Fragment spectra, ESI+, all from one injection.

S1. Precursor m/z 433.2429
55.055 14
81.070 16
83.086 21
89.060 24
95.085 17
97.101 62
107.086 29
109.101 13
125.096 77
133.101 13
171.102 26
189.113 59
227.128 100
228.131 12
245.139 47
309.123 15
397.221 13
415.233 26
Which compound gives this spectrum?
Best ion formula, uncertain: C21H37O9+. tR 4.1 min.
Peak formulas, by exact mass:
  415.233 C21H35O8+ loss of H2O
  397.221 C21H33O7+ loss of 2 H2O
  245.139 C12H21O5+
  227.128 C12H19O4+
  189.113 C9H17O4+
  171.102 C9H15O3+
  133.101 C10H13+
  125.096 C8H13O+
  109.101 C8H13+
  107.086 C8H11+
  97.101 C7H13+
  95.085 C7H11+
  89.060 C4H9O2+
  83.086 C6H11+
  81.070 C6H9+
  55.055 C4H7+

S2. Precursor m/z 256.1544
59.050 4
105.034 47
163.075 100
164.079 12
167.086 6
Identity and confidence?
The ion is C13H22NO4+. Class: Benzene and substituted derivatives. (p = 1.00). tR 3.8 min.
Peak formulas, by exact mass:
  167.086 C13H11+ loss of H11NO4
  163.075 C10H11O2+ loss of C3H11NO2
  105.034 C7H5O+
  59.050 C3H7O+

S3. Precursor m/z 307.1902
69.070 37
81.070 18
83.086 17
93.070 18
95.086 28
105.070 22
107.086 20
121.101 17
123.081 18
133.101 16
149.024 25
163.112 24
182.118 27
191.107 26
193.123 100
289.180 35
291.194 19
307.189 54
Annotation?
Unknown. tR 4.2 min.

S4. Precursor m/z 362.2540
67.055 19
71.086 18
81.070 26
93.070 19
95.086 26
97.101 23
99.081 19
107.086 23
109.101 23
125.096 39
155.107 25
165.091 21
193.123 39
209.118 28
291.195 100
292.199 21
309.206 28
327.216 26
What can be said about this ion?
Likely formula C18H32O6 ([M+NH4]+, ion C18H36NO6+). (p = 0.98). tR 4.1 min.
Peak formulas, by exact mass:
  327.216 C18H31O5+ loss of H2O + NH3
  309.206 C18H29O4+ loss of 2 H2O + NH3
  291.195 C18H27O3+ loss of H9NO3
  193.123 C12H17O2+
  165.091 C10H13O2+
  155.107 C9H15O2+
  125.096 C8H13O+
  109.101 C8H13+
  107.086 C8H11+
  99.081 C6H11O+
  97.101 C7H13+
  95.086 C7H11+
  93.070 C7H9+
  81.070 C6H9+
  71.086 C5H11+
  67.055 C5H7+

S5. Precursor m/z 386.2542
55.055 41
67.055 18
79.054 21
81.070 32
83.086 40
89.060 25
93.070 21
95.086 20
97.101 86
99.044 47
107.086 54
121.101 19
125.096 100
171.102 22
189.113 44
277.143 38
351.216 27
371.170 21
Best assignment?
Likely formula C20H32O6 ([M+NH4]+, ion C20H36NO6+). (p = 0.96). tR 3.8 min.
Peak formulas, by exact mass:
  189.113 C9H17O4+
  171.102 C9H15O3+
  125.096 C8H13O+
  121.101 C9H13+
  107.086 C8H11+
  99.044 C5H7O2+
  97.101 C7H13+
  95.086 C7H11+
  93.070 C7H9+
  89.060 C4H9O2+
  83.086 C6H11+
  81.070 C6H9+
  79.054 C6H7+
  67.055 C5H7+
  55.055 C4H7+

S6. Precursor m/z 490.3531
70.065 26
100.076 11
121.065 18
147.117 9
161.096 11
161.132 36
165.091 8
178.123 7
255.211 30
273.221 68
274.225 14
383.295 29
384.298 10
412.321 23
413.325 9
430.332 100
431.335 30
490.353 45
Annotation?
The ion is C29H48NO5+. Class: Steroids and steroid derivatives. (p = 1.00). tR 3.8 min.
Peak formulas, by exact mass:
  490.353 precursor
  430.332 C27H44NO3+ loss of C2H4O2
  412.321 C27H42NO2+ loss of C2H6O3
  383.295 C26H39O2+
  273.221 C19H29O+
  255.211 C19H27+
  178.123 C11H16NO+
  165.091 C10H13O2+
  161.132 C12H17+
  161.096 C11H13O+
  147.117 C11H15+
  121.065 C8H9O+
  100.076 C5H10NO+
  70.065 C4H8N+

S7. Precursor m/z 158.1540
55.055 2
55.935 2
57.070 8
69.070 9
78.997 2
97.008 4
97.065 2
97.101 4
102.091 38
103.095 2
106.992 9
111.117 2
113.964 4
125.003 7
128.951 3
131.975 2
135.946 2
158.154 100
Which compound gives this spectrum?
The ion is C9H20NO+. (p = 1.00). tR 4.1 min.
Peak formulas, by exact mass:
  158.154 precursor
  111.117 C8H15+ loss of CH5NO
  102.091 C5H12NO+ loss of C4H8
  97.101 C7H13+ loss of C2H7NO
  69.070 C5H9+ loss of C4H11NO
  57.070 C4H9+
  55.055 C4H7+

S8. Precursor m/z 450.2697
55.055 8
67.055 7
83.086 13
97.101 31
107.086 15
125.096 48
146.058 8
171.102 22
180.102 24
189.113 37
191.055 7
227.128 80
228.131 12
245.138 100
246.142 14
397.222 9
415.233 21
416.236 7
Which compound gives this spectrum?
The ion is C21H40NO9+. Class: Glycerolipids. (p = 1.00). tR 4.0 min.
Peak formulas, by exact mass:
  415.233 C21H35O8+ loss of H2O + NH3
  397.222 C21H33O7+ loss of 2 H2O + NH3
  245.138 C12H21O5+
  227.128 C12H19O4+
  191.055 C7H11O6+
  189.113 C9H17O4+
  180.102 C10H14NO2+
  171.102 C9H15O3+
  125.096 C8H13O+
  107.086 C8H11+
  97.101 C7H13+
  83.086 C6H11+
  67.055 C5H7+
  55.055 C4H7+

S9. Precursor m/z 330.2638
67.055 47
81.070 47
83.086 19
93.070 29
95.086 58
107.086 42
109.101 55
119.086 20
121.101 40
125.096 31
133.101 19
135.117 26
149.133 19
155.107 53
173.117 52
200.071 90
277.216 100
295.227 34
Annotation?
Likely formula C18H32O4 ([M+NH4]+, ion C18H36NO4+). (p = 0.94). tR 3.9 min.
Peak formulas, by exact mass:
  295.227 C18H31O3+ loss of H2O + NH3
  277.216 C18H29O2+ loss of 2 H2O + NH3
  173.117 C9H17O3+
  155.107 C9H15O2+
  149.133 C11H17+
  135.117 C10H15+
  133.101 C10H13+
  125.096 C8H13O+
  121.101 C9H13+
  119.086 C9H11+
  109.101 C8H13+
  107.086 C8H11+
  95.086 C7H11+
  93.070 C7H9+
  83.086 C6H11+
  81.070 C6H9+
  67.055 C5H7+

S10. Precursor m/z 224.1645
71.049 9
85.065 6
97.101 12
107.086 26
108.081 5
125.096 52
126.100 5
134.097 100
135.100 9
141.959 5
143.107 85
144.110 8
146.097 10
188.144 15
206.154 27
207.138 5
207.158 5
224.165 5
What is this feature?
Likely formula C13H21NO2 ([M+H]+, ion C13H22NO2+). (p = 0.99). tR 3.9 min.
Peak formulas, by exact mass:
  224.165 precursor
  207.138 C13H19O2+ loss of NH3
  206.154 C13H20NO+ loss of H2O
  188.144 C13H18N+ loss of 2 H2O
  146.097 C10H12N+ loss of C3H10O2
  143.107 C8H15O2+ loss of C5H7N
  134.097 C9H12N+ loss of C4H10O2
  125.096 C8H13O+ loss of C5H9NO
  108.081 C7H10N+
  107.086 C8H11+
  97.101 C7H13+
  85.065 C5H9O+
  71.049 C4H7O+

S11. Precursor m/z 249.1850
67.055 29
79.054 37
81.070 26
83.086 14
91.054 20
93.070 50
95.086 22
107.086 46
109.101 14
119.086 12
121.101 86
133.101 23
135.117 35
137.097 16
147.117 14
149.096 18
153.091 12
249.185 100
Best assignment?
The ion is C16H25O2+. (p = 1.00). tR 3.9 min.
Peak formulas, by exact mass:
  249.185 precursor
  153.091 C9H13O2+ loss of C7H12
  149.096 C10H13O+
  147.117 C11H15+
  137.097 C9H13O+
  135.117 C10H15+
  133.101 C10H13+
  121.101 C9H13+
  119.086 C9H11+
  109.101 C8H13+
  107.086 C8H11+
  95.086 C7H11+
  93.070 C7H9+
  91.054 C7H7+
  83.086 C6H11+
  81.070 C6H9+
  79.054 C6H7+
  67.055 C5H7+

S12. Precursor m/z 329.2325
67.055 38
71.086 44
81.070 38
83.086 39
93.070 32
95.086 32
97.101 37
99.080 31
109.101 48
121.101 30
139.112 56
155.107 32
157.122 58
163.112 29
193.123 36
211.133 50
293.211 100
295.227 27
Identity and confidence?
Likely formula C18H32O5 ([M+H]+, ion C18H33O5+). (p = 0.83). tR 4.1 min.
Peak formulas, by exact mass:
  293.211 C18H29O3+ loss of 2 H2O
  211.133 C12H19O3+
  163.112 C11H15O+
  157.122 C9H17O2+
  155.107 C9H15O2+
  139.112 C9H15O+
  121.101 C9H13+
  109.101 C8H13+
  99.080 C6H11O+
  97.101 C7H13+
  95.086 C7H11+
  93.070 C7H9+
  83.086 C6H11+
  81.070 C6H9+
  71.086 C5H11+
  67.055 C5H7+

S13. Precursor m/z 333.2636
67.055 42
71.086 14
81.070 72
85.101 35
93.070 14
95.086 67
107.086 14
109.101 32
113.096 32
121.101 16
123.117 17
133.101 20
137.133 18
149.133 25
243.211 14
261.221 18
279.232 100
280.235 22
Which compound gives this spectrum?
Likely formula C18H36O5 ([M+H]+, ion C18H37O5+). Class: Fatty Acyls. (p = 0.98). tR 4.0 min.
Peak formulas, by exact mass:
  279.232 C18H31O2+ loss of 3 H2O
  261.221 C18H29O+ loss of H8O4
  243.211 C18H27+ loss of H10O5
  149.133 C11H17+
  137.133 C10H17+
  133.101 C10H13+
  123.117 C9H15+
  121.101 C9H13+
  113.096 C7H13O+
  109.101 C8H13+
  107.086 C8H11+
  95.086 C7H11+
  93.070 C7H9+
  85.101 C6H13+
  81.070 C6H9+
  71.086 C5H11+
  67.055 C5H7+
Chance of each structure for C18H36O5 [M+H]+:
  CCCCCC(O)C(O)CC(O)CCCCCCCCC(=O)O (in silico): 5%
  9,10,13-trihydroxystearic acid, CCCCCC(O)CCC(O)C(O)CCCCCCCC(=O)O: 4%
  9,12,13-trihydroxyoctadecanoic acid, CCCCCC(O)C(O)CCC(O)CCCCCCCC(=O)O (in silico): 3%
  none of these: 88%

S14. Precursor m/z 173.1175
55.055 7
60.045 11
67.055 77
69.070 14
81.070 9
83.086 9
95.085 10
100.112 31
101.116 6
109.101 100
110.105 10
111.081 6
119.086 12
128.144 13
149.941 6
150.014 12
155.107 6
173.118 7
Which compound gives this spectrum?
Likely formula C9H16O3 ([M+H]+, ion C9H17O3+). (p = 0.94). tR 4.1 min.
Peak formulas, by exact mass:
  173.118 precursor
  155.107 C9H15O2+ loss of H2O
  119.086 C9H11+ loss of 3 H2O
  111.081 C7H11O+ loss of C2H6O2
  109.101 C8H13+ loss of CH2O2 + H2O
  95.085 C7H11+ loss of C2H6O3
  83.086 C6H11+ loss of C3H6O3
  81.070 C6H9+ loss of C3H8O3
  69.070 C5H9+
  67.055 C5H7+
  55.055 C4H7+

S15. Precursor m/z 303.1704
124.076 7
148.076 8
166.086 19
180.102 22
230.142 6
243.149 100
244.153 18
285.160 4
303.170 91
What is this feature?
The ion is C17H23N2O3+. Class: Tetrapyrroles and derivatives. (p = 0.99). tR 4.0 min.
Peak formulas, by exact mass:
  303.170 precursor
  285.160 C17H21N2O2+ loss of H2O
  243.149 C15H19N2O+ loss of C2H4O2
  180.102 C10H14NO2+
  166.086 C9H12NO2+
  148.076 C9H10NO+
  124.076 C7H10NO+

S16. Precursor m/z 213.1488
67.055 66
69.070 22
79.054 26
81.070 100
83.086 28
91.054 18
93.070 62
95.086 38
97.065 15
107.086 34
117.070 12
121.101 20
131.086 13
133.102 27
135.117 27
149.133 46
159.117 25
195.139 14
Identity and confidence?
The ion is C12H21O3+. (p = 1.00). tR 3.8 min.
Peak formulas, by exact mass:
  195.139 C12H19O2+ loss of H2O
  159.117 C12H15+ loss of 3 H2O
  149.133 C11H17+ loss of CH2O2 + H2O
  135.117 C10H15+ loss of C2H6O3
  133.102 C10H13+ loss of C2H8O3
  131.086 C10H11+ loss of C2H10O3
  121.101 C9H13+ loss of C3H8O3
  117.070 C9H9+ loss of C3H12O3
  107.086 C8H11+
  97.065 C6H9O+
  95.086 C7H11+
  93.070 C7H9+
  91.054 C7H7+
  83.086 C6H11+
  81.070 C6H9+
  79.054 C6H7+
  69.070 C5H9+
  67.055 C5H7+

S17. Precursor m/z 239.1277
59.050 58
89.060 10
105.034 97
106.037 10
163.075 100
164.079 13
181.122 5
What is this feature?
Likely formula C13H18O4 ([M+H]+, ion C13H19O4+). Class: Benzene and substituted derivatives. (p = 0.97). tR 4.1 min.
Peak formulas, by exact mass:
  181.122 C11H17O2+ loss of C2H2O2
  163.075 C10H11O2+ loss of C3H8O2
  105.034 C7H5O+
  89.060 C4H9O2+
  59.050 C3H7O+
Chance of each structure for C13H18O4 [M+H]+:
  1-(2-hydroxypropoxy)propan-2-yl benzoate, CC(O)COCC(C)OC(=O)c1ccccc1: 10%
  none of these: 90%

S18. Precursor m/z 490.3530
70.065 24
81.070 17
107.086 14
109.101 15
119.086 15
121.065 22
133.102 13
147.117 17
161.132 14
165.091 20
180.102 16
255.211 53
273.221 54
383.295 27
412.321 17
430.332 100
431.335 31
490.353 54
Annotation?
The ion is C29H48NO5+. Class: Steroids and steroid derivatives. (p = 1.00). tR 4.1 min.
Peak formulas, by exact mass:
  490.353 precursor
  430.332 C27H44NO3+ loss of C2H4O2
  412.321 C27H42NO2+ loss of C2H6O3
  383.295 C26H39O2+
  273.221 C19H29O+
  255.211 C19H27+
  180.102 C10H14NO2+
  165.091 C10H13O2+
  161.132 C12H17+
  147.117 C11H15+
  133.102 C10H13+
  121.065 C8H9O+
  119.086 C9H11+
  109.101 C8H13+
  107.086 C8H11+
  81.070 C6H9+
  70.065 C4H8N+

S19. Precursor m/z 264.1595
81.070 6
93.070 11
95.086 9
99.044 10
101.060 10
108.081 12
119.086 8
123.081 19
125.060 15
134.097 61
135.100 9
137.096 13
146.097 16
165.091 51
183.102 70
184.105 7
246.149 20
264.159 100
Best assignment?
The ion is C15H22NO3+. (p = 0.99). tR 4.2 min.
Peak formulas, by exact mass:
  264.159 precursor
  246.149 C15H20NO2+ loss of H2O
  183.102 C10H15O3+ loss of C5H7N
  165.091 C10H13O2+ loss of C5H9NO
  146.097 C10H12N+
  137.096 C9H13O+
  134.097 C9H12N+
  125.060 C7H9O2+
  123.081 C8H11O+
  119.086 C9H11+
  108.081 C7H10N+
  101.060 C5H9O2+
  99.044 C5H7O2+
  95.086 C7H11+
  93.070 C7H9+
  81.070 C6H9+

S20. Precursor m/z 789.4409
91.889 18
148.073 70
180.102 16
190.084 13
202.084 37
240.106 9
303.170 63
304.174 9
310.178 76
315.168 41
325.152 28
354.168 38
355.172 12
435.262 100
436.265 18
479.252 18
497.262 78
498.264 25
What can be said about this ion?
No annotation. tR 4.2 min.

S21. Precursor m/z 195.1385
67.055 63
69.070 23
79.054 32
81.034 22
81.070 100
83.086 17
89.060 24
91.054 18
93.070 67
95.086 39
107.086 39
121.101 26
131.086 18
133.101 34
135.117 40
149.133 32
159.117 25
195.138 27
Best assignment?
The ion is C12H19O2+. (p = 1.00). tR 4.1 min.
Peak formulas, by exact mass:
  195.138 precursor
  159.117 C12H15+ loss of 2 H2O
  149.133 C11H17+ loss of CH2O2
  135.117 C10H15+ loss of C2H4O2
  133.101 C10H13+ loss of C2H6O2
  131.086 C10H11+ loss of C2H8O2
  121.101 C9H13+ loss of C3H6O2
  107.086 C8H11+ loss of C4H8O2
  95.086 C7H11+
  93.070 C7H9+
  91.054 C7H7+
  83.086 C6H11+
  81.070 C6H9+
  81.034 C5H5O+
  79.054 C6H7+
  69.070 C5H9+
  67.055 C5H7+

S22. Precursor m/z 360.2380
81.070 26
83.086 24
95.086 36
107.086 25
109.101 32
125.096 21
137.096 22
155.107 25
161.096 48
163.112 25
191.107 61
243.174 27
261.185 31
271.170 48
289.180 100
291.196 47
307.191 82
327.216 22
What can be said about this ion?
Likely formula C18H30O6 ([M+NH4]+, ion C18H34NO6+). (p = 0.98). tR 4.2 min.
Peak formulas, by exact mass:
  307.191 C18H27O4+ loss of 2 H2O + NH3
  289.180 C18H25O3+ loss of H9NO3
  271.170 C18H23O2+ loss of H11NO4
  261.185 C17H25O2+ loss of CH9NO4
  243.174 C17H23O+
  191.107 C12H15O2+
  163.112 C11H15O+
  161.096 C11H13O+
  155.107 C9H15O2+
  137.096 C9H13O+
  125.096 C8H13O+
  109.101 C8H13+
  107.086 C8H11+
  95.086 C7H11+
  83.086 C6H11+
  81.070 C6H9+

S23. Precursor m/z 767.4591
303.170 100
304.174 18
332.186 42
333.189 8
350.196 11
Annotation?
Unassigned. tR 4.2 min.

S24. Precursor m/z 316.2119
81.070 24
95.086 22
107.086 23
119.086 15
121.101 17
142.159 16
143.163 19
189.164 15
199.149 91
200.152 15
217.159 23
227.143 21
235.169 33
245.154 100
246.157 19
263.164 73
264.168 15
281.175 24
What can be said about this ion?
The ion is C16H30NO5+. (p = 1.00). tR 4.0 min.
Peak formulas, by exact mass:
  281.175 C16H25O4+ loss of H2O + NH3
  263.164 C16H23O3+ loss of 2 H2O + NH3
  245.154 C16H21O2+ loss of H9NO3
  235.169 C15H23O2+ loss of CH7NO3
  227.143 C16H19O+ loss of H11NO4
  217.159 C15H21O+ loss of CH9NO4
  199.149 C15H19+
  189.164 C14H21+
  121.101 C9H13+
  119.086 C9H11+
  107.086 C8H11+
  95.086 C7H11+
  81.070 C6H9+

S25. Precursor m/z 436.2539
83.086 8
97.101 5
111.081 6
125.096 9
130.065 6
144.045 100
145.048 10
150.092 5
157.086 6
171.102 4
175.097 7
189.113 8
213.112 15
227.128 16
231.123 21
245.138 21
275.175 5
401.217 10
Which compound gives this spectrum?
The ion is C20H38NO9+. Class: Glycerolipids. (p = 0.98). tR 3.8 min.
Peak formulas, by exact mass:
  401.217 C20H33O8+ loss of H2O + NH3
  245.138 C12H21O5+
  231.123 C11H19O5+
  227.128 C12H19O4+
  213.112 C11H17O4+
  189.113 C9H17O4+
  175.097 C8H15O4+
  171.102 C9H15O3+
  157.086 C8H13O3+
  150.092 C9H12NO+
  125.096 C8H13O+
  111.081 C7H11O+
  97.101 C7H13+
  83.086 C6H11+

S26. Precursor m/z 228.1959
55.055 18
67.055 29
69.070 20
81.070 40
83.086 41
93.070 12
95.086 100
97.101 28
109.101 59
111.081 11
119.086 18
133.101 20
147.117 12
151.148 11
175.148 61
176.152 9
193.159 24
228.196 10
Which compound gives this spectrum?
The ion is C13H26NO2+. Class: Fatty Acyls. (p = 1.00). tR 4.2 min.
Peak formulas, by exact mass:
  228.196 precursor
  193.159 C13H21O+ loss of H2O + NH3
  175.148 C13H19+ loss of 2 H2O + NH3
  151.148 C11H19+ loss of C2H7NO2
  147.117 C11H15+ loss of C2H11NO2
  133.101 C10H13+ loss of C3H13NO2
  119.086 C9H11+
  111.081 C7H11O+
  109.101 C8H13+
  97.101 C7H13+
  95.086 C7H11+
  93.070 C7H9+
  83.086 C6H11+
  81.070 C6H9+
  69.070 C5H9+
  67.055 C5H7+
  55.055 C4H7+

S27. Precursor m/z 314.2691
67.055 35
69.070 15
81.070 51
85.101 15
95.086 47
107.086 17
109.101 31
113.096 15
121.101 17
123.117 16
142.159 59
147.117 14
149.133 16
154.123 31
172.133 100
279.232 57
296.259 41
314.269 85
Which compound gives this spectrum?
The ion is C18H36NO3+. (p = 1.00). tR 4.0 min.
Peak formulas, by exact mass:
  314.269 precursor
  296.259 C18H34NO2+ loss of H2O
  279.232 C18H31O2+ loss of H2O + NH3
  172.133 C9H18NO2+
  154.123 C9H16NO+
  149.133 C11H17+
  147.117 C11H15+
  142.159 C9H20N+
  123.117 C9H15+
  121.101 C9H13+
  113.096 C7H13O+
  109.101 C8H13+
  107.086 C8H11+
  95.086 C7H11+
  85.101 C6H13+
  81.070 C6H9+
  69.070 C5H9+
  67.055 C5H7+

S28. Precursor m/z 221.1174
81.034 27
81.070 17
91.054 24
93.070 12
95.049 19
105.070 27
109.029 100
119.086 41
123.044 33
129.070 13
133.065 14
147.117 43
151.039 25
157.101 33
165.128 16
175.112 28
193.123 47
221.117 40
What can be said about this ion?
The ion is C13H17O3+. (p = 1.00). tR 4.0 min.
Peak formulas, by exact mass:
  221.117 precursor
  193.123 C12H17O2+ loss of CO
  175.112 C12H15O+ loss of CH2O2
  165.128 C11H17O+ loss of C2O2
  157.101 C12H13+ loss of CH2O2 + H2O
  151.039 C8H7O3+ loss of C5H10
  147.117 C11H15+ loss of C2H2O3
  133.065 C9H9O+ loss of C4H8O2
  129.070 C10H9+ loss of C3H8O3
  123.044 C7H7O2+ loss of C6H10O
  119.086 C9H11+
  109.029 C6H5O2+
  105.070 C8H9+
  95.049 C6H7O+
  93.070 C7H9+
  91.054 C7H7+
  81.070 C6H9+
  81.034 C5H5O+
Chance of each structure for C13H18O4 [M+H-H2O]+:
  8-(5-formylfuran-2-yl)octanoic acid, O=Cc1ccc(CCCCCCCC(=O)O)o1: 37%
  none of these: 63%

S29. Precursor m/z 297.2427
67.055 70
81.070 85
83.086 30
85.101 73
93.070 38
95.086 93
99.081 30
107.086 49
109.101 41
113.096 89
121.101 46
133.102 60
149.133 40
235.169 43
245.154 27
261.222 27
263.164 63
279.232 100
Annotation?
The ion is C18H33O3+. (p = 1.00). tR 4.0 min.
Peak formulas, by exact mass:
  279.232 C18H31O2+ loss of H2O
  261.222 C18H29O+ loss of 2 H2O
  235.169 C15H23O2+ loss of C3H10O
  149.133 C11H17+
  133.102 C10H13+
  121.101 C9H13+
  113.096 C7H13O+
  109.101 C8H13+
  107.086 C8H11+
  99.081 C6H11O+
  95.086 C7H11+
  93.070 C7H9+
  85.101 C6H13+
  83.086 C6H11+
  81.070 C6H9+
  67.055 C5H7+

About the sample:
Species: Homo sapiens
Instrument: Q Exactive
Study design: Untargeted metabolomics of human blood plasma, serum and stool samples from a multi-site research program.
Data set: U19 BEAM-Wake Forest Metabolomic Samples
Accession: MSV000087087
